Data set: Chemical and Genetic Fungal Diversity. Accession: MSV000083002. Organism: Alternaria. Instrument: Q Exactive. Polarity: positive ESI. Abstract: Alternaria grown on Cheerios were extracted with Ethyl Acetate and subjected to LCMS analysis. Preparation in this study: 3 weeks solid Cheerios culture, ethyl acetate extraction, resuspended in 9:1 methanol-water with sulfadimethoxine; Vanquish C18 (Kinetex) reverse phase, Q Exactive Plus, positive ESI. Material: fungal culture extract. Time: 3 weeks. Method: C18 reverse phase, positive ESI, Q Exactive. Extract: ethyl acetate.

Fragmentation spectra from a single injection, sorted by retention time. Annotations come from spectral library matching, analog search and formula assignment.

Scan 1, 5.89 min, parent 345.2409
DOMINANT (over 50%):
345.2400 [C22H33O3+ precursor]
MAJOR (20 to 50%):
123.0438 [C7H7O2+] 149.0595 [C9H9O2+] 163.0750 [C10H11O2+]
MINOR (5 to 20%):
55.0545 [C4H7+] 67.0543 [C5H7+] 69.0699 [C5H9+] 81.0698 [C6H9+] 83.0853 [C6H11+] 95.0490 [C6H7O+] 95.0854 [C7H11+] 109.1010 [C8H13+] 155.0700 [C8H11O3+] 161.0595 [C10H9O2+] 175.0751 [C11H11O2+] 177.0900 [C11H13O2+] 324.1790 327.2309 [C22H31O2+]
TRACE (up to 5%):
97.1010 [C7H13+] 105.0698 [C8H9+] 107.0854 [C8H11+] 121.1010 [C9H13+] 123.1165 [C9H15+] 135.1165 [C10H15+] 137.0596 [C8H9O2+] 151.0387 [C8H7O3+] 177.0544 [C10H9O3+] 189.0906 [C12H13O2+] 189.1639 [C14H21+] 191.0698 [C11H11O3+] 191.1793 [C14H23+] 269.1074 286.2272 295.2044 [C21H27O+] 323.6771 328.2347
Best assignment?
Best ion formula, uncertain: C22H33O3+. Estimated probability 0.76.

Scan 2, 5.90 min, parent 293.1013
DOMINANT (over 50%):
257.0803 [C15H13O4+]
MAJOR (20 to 50%):
229.0856 [C14H13O3+] 275.0909 [C15H15O5+]
MINOR (5 to 20%):
201.0906 [C13H13O2+] 213.0906 [C14H13O2+] 239.0697 [C15H11O3+] 258.0838
TRACE (up to 5%):
81.0698 109.0646 137.0596 151.1115 197.0594 [C13H9O2+] 198.0670 211.0750 [C14H11O2+] 231.1012 [C14H15O3+] 275.2000 293.1016 [C15H17O6+ precursor]
Which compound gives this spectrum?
Level 3: C15H16O6 | [M+H]+ | Altenuene or isomer | c1(OC)cc(O)c2c(c1)C1=CC(O)C(O)CC1(C)OC2=O

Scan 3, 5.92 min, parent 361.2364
DOMINANT (over 50%):
123.0438 [C7H7O2+] 361.2359 [C22H33O4+ precursor]
MINOR (5 to 20%):
57.0337 [C3H5O+] 71.0491 [C4H7O+] 81.0697 [C6H9+] 95.0853 [C7H11+] 109.1010 [C8H13+] 137.0595 [C8H9O2+] 149.0594 [C9H9O2+] 161.0593 [C10H9O2+] 163.0750 [C10H11O2+] 175.0750 [C11H11O2+] 177.0904 [C11H13O2+] 305.2103 [C19H29O3+] 333.2416 [C21H33O3+]
TRACE (up to 5%):
55.0545 57.0701 67.0542 [C5H7+] 69.0698 [C5H9+] 83.0854 85.0646 [C5H9O+] 115.0752 124.0472 151.0386 165.0545 [C9H9O3+] 177.0546 [C10H9O3+] 189.0908 [C12H13O2+] 291.1951 [C18H27O3+] 319.2256 [C20H31O3+] 343.2260 [C22H31O3+]
Identity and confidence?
The ion is C22H33O4+. Estimated probability 1.00.

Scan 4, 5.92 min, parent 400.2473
DOMINANT (over 50%):
201.1634 [C15H21+]
MAJOR (20 to 50%):
81.0698 [C6H9+] 105.0697 [C8H9+] 107.0853 [C8H11+] 145.1009 [C11H13+] 196.0965 [C10H14NO3+] 400.2472 [C24H34NO4+ precursor]
MINOR (5 to 20%):
55.0544 79.0541 [C6H7+] 83.0490 84.0442 [C4H6NO+] 93.0697 [C7H9+] 95.0854 [C7H11+] 109.1010 [C8H13+] 119.0853 [C9H11+] 121.1010 [C9H13+] 131.0852 [C10H11+] 133.1009 [C10H13+] 135.1166 147.1165 [C11H15+] 149.1322 152.0338 [C7H6NO3+] 152.0703 [C8H10NO2+] 159.1165 [C12H15+] 161.1321 [C12H17+] 163.1478 [C12H19+] 165.1270 170.0443 [C7H8NO4+] 173.1321 [C13H17+] 178.0859 [C10H12NO2+] 182.0809 [C9H12NO3+] 188.0550 202.1668 229.1947 332.1842 [C19H26NO4+] 382.2372 [C24H32NO3+]
Annotation?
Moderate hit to Altersetin, C(=CC)C=CC1C=CC2CC(C)CCC2C1(C)C(O)=C1C(=O)C(C(C)O)N=C1O; C24H33NO4 as [M+H]+. The formula is firmer than the structure. The isomer CC=CC=CC1C=CC2CC(C)CCC2C1(C)C(=O)c1c(O)[nH]c(C(C)O)c1O fits about as well.

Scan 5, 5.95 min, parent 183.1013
DOMINANT (over 50%):
183.1012 [C10H15O3+ precursor]
MINOR (5 to 20%):
111.0438 [C6H7O2+] 123.0438 [C7H7O2+] 125.0594 [C7H9O2+] 139.0751 [C8H11O2+] 165.0906 [C10H13O2+]
TRACE (up to 5%):
55.0544 [C4H7+] 67.0542 [C5H7+] 72.0807 79.0541 [C6H7+] 81.0333 [C5H5O+] 81.0698 [C6H9+] 83.0489 [C5H7O+] 91.0541 [C7H7+] 93.0333 [C6H5O+] 93.0697 [C7H9+] 95.0489 [C6H7O+] 95.0853 [C7H11+] 97.0646 [C6H9O+] 109.1010 [C8H13+] 113.9635 119.0854 [C9H11+] 121.0645 [C8H9O+] 123.0801 [C8H11O+] 131.0489 [C9H7O+] 131.9740 137.0960 [C9H13O+] 141.0543 [C7H9O3+] 141.9584 142.0496 142.0858 147.0802 [C10H11O+] 157.0858 [C8H13O3+] 159.9689 166.0849 167.0700 [C9H11O3+]
What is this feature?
C10H15O3+; most likely C10H14O3 as [M+H]+. No structure assigned. Estimated probability 0.88.

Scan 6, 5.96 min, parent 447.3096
DOMINANT (over 50%):
85.0646 [C5H9O+] 113.0595 [C6H9O2+] 269.1896 [C19H25O+] 429.2988 [C27H41O4+] 447.3102 [C27H43O5+ precursor]
MAJOR (20 to 50%):
67.0542 [C5H7+] 392.0657 411.2881 [C27H39O3+]
MINOR (5 to 20%):
69.0699 [C5H9+] 81.0698 [C6H9+] 95.0490 [C6H7O+] 95.0854 [C7H11+] 105.0698 [C8H9+] 107.0854 [C8H11+] 119.0852 [C9H11+] 121.1009 [C9H13+] 123.0803 [C8H11O+] 125.0959 [C8H13O+] 131.0703 [C6H11O3+] 143.1065 [C8H15O2+] 145.1009 [C11H13+] 159.1165 [C12H15+] 161.1323 [C12H17+] 168.1017 205.1334 214.1057 251.1791 267.1740 270.1931 283.2059 [C20H27O+] 297.2214 [C21H29O+] 299.2364 [C21H31O+] 371.2583 [C24H35O3+] 393.2777 [C27H37O2+] 412.2914 430.3010
Annotation?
The ion is C27H43O5+. Class: Steroids and steroid derivatives. Estimated probability 1.00.

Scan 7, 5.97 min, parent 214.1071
DOMINANT (over 50%):
172.0965 [C8H14NO3+]
MINOR (5 to 20%):
57.0701 [C4H9+] 67.0542 [C5H7+] 85.0646 [C5H9O+] 86.0962 [C5H12N+] 105.0697 [C8H9+] 136.0755 [C8H10NO+] 155.0699 [C8H11O3+] 196.0961 [C10H14NO3+] 214.1060 [C10H16NO4+ precursor]
TRACE (up to 5%):
140.0338 154.0860 [C8H12NO2+] 173.0992 199.0988
Annotation?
The ion is C10H16NO4+. Estimated probability 1.00.

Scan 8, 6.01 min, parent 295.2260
DOMINANT (over 50%):
277.2157 [C18H29O2+] 295.2253 [C18H31O3+ precursor]
MAJOR (20 to 50%):
67.0542 [C5H7+] 69.0698 [C5H9+] 71.0854 [C5H11+] 81.0697 [C6H9+] 83.0853 [C6H11+] 93.0697 [C7H9+] 95.0853 [C7H11+] 97.1010 [C7H13+] 99.0802 [C6H11O+] 107.0853 [C8H11+] 109.1010 [C8H13+] 119.0853 [C9H11+] 121.1008 [C9H13+] 125.0958 [C8H13O+] 133.1008 [C10H13+] 135.1165 [C10H15+] 147.1165 [C11H15+] 151.1114 [C10H15O+] 161.1320 [C12H17+] 165.0906 [C10H13O2+] 189.1117 209.1167 [C12H17O3+] 259.0960 277.1800
MINOR (5 to 20%):
57.0700 [C4H9+] 79.0541 [C6H7+] 85.0282 [C4H5O2+] 111.0802 [C7H11O+] 149.1322 [C11H17+] 163.1113 [C11H15O+] 203.1065 221.1167 241.0854 259.2048 [C18H27O+]
Identity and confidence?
The ion is C18H31O3+. Estimated probability 1.00.
